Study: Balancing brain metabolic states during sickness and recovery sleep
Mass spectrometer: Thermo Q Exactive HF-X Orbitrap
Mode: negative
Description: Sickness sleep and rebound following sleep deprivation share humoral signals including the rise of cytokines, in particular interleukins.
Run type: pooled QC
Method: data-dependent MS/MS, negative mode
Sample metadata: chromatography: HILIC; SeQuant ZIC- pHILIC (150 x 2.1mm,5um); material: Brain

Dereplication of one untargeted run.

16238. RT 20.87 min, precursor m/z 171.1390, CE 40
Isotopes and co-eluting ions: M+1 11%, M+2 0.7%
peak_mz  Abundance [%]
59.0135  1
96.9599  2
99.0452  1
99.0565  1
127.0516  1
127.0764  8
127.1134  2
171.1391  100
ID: Likely formula C10H20O2 ([M-H]-, ion C10H19O2-). Confidence 0.96.
Fragment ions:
  m/z 59.0135 C2H3O2-
  m/z 99.0452 C5H7O2- (C5H12 lost)
  m/z 127.0764 C7H11O2- (C3H8 lost)
  m/z 127.1134 C8H15O- (C2H4O lost)
  m/z 171.1391 precursor

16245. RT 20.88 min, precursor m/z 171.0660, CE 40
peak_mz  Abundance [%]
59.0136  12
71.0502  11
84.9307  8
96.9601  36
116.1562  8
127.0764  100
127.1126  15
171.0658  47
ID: Composition C8H11O4-; not identified further. Confidence 0.96.
Fragment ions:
  m/z 59.0136 C2H3O2-
  m/z 71.0502 C4H7O-
  m/z 127.0764 C7H11O2- (CO2 lost)
  m/z 171.0658 precursor

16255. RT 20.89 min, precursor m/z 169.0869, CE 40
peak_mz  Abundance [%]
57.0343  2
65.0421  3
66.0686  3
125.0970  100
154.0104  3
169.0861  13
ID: Likely formula C9H14O3 ([M-H]-, ion C9H13O3-). Confidence 0.93.
Fragment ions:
  m/z 125.0970 C8H13O- (CO2 lost)
  m/z 169.0861 precursor
Candidates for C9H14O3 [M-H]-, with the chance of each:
  CC(=O)C1CC(C(=O)O)C1(C)C 8%
  2,2-dimethyl-4-oxocyclohexane-1-carboxylic acid, CC1(C)CC(=O)CCC1C(=O)O 6%
  2,2-dimethyl-5-oxocyclohexane-1-carboxylic acid, CC1(C)CCC(=O)CC1C(=O)O 6%
  none of these 80%

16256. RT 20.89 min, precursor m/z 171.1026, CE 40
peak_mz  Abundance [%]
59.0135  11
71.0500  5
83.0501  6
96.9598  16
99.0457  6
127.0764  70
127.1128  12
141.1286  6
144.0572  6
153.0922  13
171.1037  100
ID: Composition C9H15O3-; not identified further. Confidence 0.99.
Fragment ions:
  m/z 59.0135 C2H3O2-
  m/z 71.0500 C4H7O-
  m/z 83.0501 C5H7O- (C4H8O2 lost)
  m/z 99.0457 C5H7O2- (C4H8O lost)
  m/z 127.0764 C7H11O2- (C2H4O lost)
  m/z 127.1128 C8H15O- (CO2 lost)
  m/z 153.0922 C9H13O2- (H2O lost)
  m/z 171.1037 precursor

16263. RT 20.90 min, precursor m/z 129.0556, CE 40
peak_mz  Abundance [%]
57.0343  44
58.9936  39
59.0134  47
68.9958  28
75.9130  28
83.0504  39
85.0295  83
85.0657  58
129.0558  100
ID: Composition C6H9O3-; not identified further. Confidence 1.00.
Fragment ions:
  m/z 57.0343 C3H5O- (C3H4O2 lost)
  m/z 59.0134 C2H3O2- (C4H6O lost)
  m/z 83.0504 C5H7O- (CH2O2 lost)
  m/z 85.0295 C4H5O2- (C2H4O lost)
  m/z 85.0657 C5H9O- (CO2 lost)
  m/z 129.0558 precursor

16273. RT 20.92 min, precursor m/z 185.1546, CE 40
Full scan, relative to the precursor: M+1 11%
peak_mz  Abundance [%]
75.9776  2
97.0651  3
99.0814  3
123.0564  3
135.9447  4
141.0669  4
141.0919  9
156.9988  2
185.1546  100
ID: Likely formula C11H22O2 ([M-H]-, ion C11H21O2-). Confidence 0.97.
Fragment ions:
  m/z 97.0651 C6H9O- (C5H12O lost)
  m/z 99.0814 C6H11O- (C5H10O lost)
  m/z 141.0919 C8H13O2- (C3H8 lost)
  m/z 185.1546 precursor

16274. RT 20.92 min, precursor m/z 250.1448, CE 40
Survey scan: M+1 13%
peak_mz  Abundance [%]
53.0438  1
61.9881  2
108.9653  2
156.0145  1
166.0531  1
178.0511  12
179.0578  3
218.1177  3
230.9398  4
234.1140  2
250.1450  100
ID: Composition C14H20NO3-; not identified further. Confidence 0.97.
Fragment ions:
  m/z 178.0511 C9H8NO3- (C5H12 lost)
  m/z 179.0578 C9H9NO3-•
  m/z 218.1177 C13H16NO2- (CH4O lost)
  m/z 234.1140 C13H16NO3- (CH4 lost)
  m/z 250.1450 precursor

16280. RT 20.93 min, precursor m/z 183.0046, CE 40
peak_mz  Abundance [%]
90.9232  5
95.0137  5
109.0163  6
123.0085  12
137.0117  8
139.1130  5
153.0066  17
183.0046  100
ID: C6H4N2O5, seen as [M-H]-. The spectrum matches 2,4-Dinitrophenol, [N+](=O)([O-])c1ccc(O)c([N+](=O)[O-])c1 (MSI level 2). A positional isomer or stereoisomer could give the same spectrum.
Fragment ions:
  m/z 95.0137 C5H3O2- (CN2O3 lost)
  m/z 109.0163 C5H3NO2-•
  m/z 183.0046 precursor

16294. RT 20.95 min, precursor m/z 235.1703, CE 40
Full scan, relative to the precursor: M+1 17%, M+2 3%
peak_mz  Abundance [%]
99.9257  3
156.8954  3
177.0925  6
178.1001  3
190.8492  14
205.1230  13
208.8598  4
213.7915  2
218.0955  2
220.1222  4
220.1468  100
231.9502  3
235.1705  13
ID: Likely formula C15H24O2 ([M-H]-, ion C15H23O2-). Confidence 1.00.
Fragment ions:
  m/z 177.0925 C11H13O2- (C4H10 lost)
  m/z 205.1230 C13H17O2- (C2H6 lost)
  m/z 220.1468 C14H20O2-•
  m/z 235.1705 precursor
Candidates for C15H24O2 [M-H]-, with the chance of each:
  2,6-di-tert-butyl-4-methoxyphenol, COc1cc(C(C)(C)C)c(O)c(C(C)(C)C)c1 31%
  2,5-Di-tert-butyl-4-methoxyphenol, COc1cc(C(C)(C)C)c(O)cc1C(C)(C)C 16%
  none of these 53%

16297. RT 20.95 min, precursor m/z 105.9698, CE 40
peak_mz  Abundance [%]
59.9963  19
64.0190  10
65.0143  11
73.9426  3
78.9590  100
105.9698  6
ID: Composition CHNO3P-; not identified further. Another ion of the same compound would help confirm this. Confidence 0.97.
Fragment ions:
  m/z 78.9590 O3P- (HCN lost)
  m/z 105.9698 precursor

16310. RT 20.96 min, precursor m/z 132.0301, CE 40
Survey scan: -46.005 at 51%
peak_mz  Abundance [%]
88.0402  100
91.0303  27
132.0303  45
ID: Composition C4H6NO4-; not identified further. Confidence 1.00.
Fragment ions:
  m/z 88.0402 C3H6NO2- (CO2 lost)
  m/z 132.0303 precursor

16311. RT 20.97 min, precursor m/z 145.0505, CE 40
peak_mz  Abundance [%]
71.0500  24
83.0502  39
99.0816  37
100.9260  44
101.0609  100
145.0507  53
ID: Composition C6H9O4-; not identified further. Class: Fatty Acyls. Confidence 1.00.
Fragment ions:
  m/z 71.0500 C4H7O- (C2H2O3 lost)
  m/z 83.0502 C5H7O- (CH2O3 lost)
  m/z 101.0609 C5H9O2- (CO2 lost)
  m/z 145.0507 precursor

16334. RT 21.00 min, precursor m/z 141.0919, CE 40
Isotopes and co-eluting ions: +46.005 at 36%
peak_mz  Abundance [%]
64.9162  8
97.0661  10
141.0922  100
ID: Composition C8H13O2-; not identified further. Possibly formed in the source. Confidence 0.93.
Fragment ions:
  m/z 97.0661 C6H9O- (C2H4O lost)
  m/z 141.0922 precursor

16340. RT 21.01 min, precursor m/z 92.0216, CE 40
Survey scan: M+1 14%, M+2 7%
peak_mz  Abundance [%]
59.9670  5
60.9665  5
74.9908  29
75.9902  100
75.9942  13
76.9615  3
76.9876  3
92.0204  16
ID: Unassigned.

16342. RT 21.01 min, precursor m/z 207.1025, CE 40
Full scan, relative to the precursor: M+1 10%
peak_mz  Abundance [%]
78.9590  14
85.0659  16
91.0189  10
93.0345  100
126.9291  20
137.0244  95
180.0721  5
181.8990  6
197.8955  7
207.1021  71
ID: Likely formula C12H16O3 ([M-H]-, ion C12H15O3-). Confidence 1.00.
Fragment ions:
  m/z 85.0659 C5H9O-
  m/z 93.0345 C6H5O-
  m/z 137.0244 C7H5O3- (C5H10 lost)
  m/z 207.1021 precursor
Candidates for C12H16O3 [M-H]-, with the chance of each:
  Isoamyl salicylate, CC(C)CCOC(=O)c1ccccc1O 36%
  Amyl salicylate, CCCCCOC(=O)c1ccccc1O 21%
  2-methylbutyl 2-hydroxybenzoate, CCC(C)COC(=O)c1ccccc1O 4%
  none of these 39%

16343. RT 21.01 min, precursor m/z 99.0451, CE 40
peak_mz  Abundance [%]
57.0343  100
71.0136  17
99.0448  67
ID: Likely formula C5H8O2 ([M-H]-, ion C5H7O2-). Confidence 0.96.
Fragment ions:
  m/z 57.0343 C3H5O- (C2H2O lost)
  m/z 71.0136 C3H3O2- (C2H4 lost)
  m/z 99.0448 precursor
Candidates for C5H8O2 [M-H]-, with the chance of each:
  Acetylacetone, CC(=O)CC(C)=O 8%
  3-hydroxy-3-methylcyclobutan-1-one, CC1(O)CC(=O)C1 3%
  CCC(=O)C(C)=O 3%
  none of these 86%

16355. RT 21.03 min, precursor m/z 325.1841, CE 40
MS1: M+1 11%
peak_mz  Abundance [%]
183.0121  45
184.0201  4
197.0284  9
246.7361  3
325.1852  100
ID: Likely formula C18H30O3S ([M-H]-, ion C18H29O3S-). Class: Benzene and substituted derivatives. Confidence 0.99.
Fragment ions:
  m/z 183.0121 C8H7O3S-
  m/z 197.0284 C9H9O3S-
  m/z 325.1852 precursor
Candidates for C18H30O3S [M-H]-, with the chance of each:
  4-dodecan-3-ylbenzenesulfonic acid, CCCCCCCCCC(CC)c1ccc(S(=O)(=O)O)cc1 9%
  4-dodecan-6-ylbenzenesulfonic acid, CCCCCCC(CCCCC)c1ccc(S(=O)(=O)O)cc1 9%
  4-dodecan-2-ylbenzenesulfonic acid, CCCCCCCCCCC(C)c1ccc(S(=O)(=O)O)cc1 6%
  Dodecylbenzenesulfonic acid, CCCCCCCCCCCCc1ccc(S(=O)(=O)O)cc1 5%
  none of these 71%

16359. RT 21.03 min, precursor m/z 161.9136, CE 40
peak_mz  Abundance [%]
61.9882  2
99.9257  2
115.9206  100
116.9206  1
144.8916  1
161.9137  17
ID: Unassigned.

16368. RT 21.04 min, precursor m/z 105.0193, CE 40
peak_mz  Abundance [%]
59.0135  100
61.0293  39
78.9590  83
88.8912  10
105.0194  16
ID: Composition C3H5O4-; not identified further. Confidence 1.00.
Fragment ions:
  m/z 59.0135 C2H3O2- (CH2O2 lost)
  m/z 61.0293 C2H5O2- (CO2 lost)
  m/z 105.0194 precursor

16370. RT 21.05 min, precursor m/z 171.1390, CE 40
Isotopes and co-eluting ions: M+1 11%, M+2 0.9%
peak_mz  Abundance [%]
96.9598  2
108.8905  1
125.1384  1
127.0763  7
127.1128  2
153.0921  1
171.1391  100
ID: Likely formula C10H20O2 ([M-H]-, ion C10H19O2-). Confidence 0.95.
Fragment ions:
  m/z 127.0763 C7H11O2- (C3H8 lost)
  m/z 127.1128 C8H15O- (C2H4O lost)
  m/z 171.1391 precursor

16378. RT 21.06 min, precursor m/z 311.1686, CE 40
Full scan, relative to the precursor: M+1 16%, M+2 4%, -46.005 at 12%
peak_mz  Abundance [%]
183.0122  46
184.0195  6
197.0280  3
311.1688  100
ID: Composition C17H27O3S-; not identified further. Confidence 1.00.
Fragment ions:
  m/z 183.0122 C8H7O3S-
  m/z 184.0195 C8H8O3S-•
  m/z 197.0280 C9H9O3S-
  m/z 311.1688 precursor

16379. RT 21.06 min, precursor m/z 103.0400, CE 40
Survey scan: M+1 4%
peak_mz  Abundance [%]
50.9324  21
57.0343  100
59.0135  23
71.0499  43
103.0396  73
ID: Composition C4H7O3-; not identified further. Confidence 1.00.
Fragment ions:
  m/z 57.0343 C3H5O- (CH2O2 lost)
  m/z 59.0135 C2H3O2- (C2H4O lost)
  m/z 103.0396 precursor

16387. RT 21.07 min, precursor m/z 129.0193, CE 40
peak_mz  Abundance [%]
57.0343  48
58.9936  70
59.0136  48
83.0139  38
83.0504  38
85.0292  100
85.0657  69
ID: Composition C5H5O4-; not identified further. Confidence 1.00.
Fragment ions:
  m/z 57.0343 C3H5O- (C2O3 lost)
  m/z 59.0136 C2H3O2- (C3H2O2 lost)
  m/z 83.0139 C4H3O2- (CH2O2 lost)
  m/z 85.0292 C4H5O2- (CO2 lost)

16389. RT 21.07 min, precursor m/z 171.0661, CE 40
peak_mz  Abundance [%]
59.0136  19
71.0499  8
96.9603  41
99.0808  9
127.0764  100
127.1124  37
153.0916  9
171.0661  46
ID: Composition C8H11O4-; not identified further. Confidence 0.96.
Fragment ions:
  m/z 59.0136 C2H3O2-
  m/z 71.0499 C4H7O-
  m/z 99.0808 C6H11O- (C2O3 lost)
  m/z 127.0764 C7H11O2- (CO2 lost)
  m/z 171.0661 precursor

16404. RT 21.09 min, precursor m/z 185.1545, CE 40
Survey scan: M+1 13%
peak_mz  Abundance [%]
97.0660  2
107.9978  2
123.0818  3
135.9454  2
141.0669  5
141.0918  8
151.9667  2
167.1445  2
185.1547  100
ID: Likely formula C11H22O2 ([M-H]-, ion C11H21O2-). Confidence 0.97.
Fragment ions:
  m/z 97.0660 C6H9O- (C5H12O lost)
  m/z 123.0818 C8H11O- (C3H10O lost)
  m/z 141.0918 C8H13O2- (C3H8 lost)
  m/z 167.1445 C11H19O- (H2O lost)
  m/z 185.1547 precursor
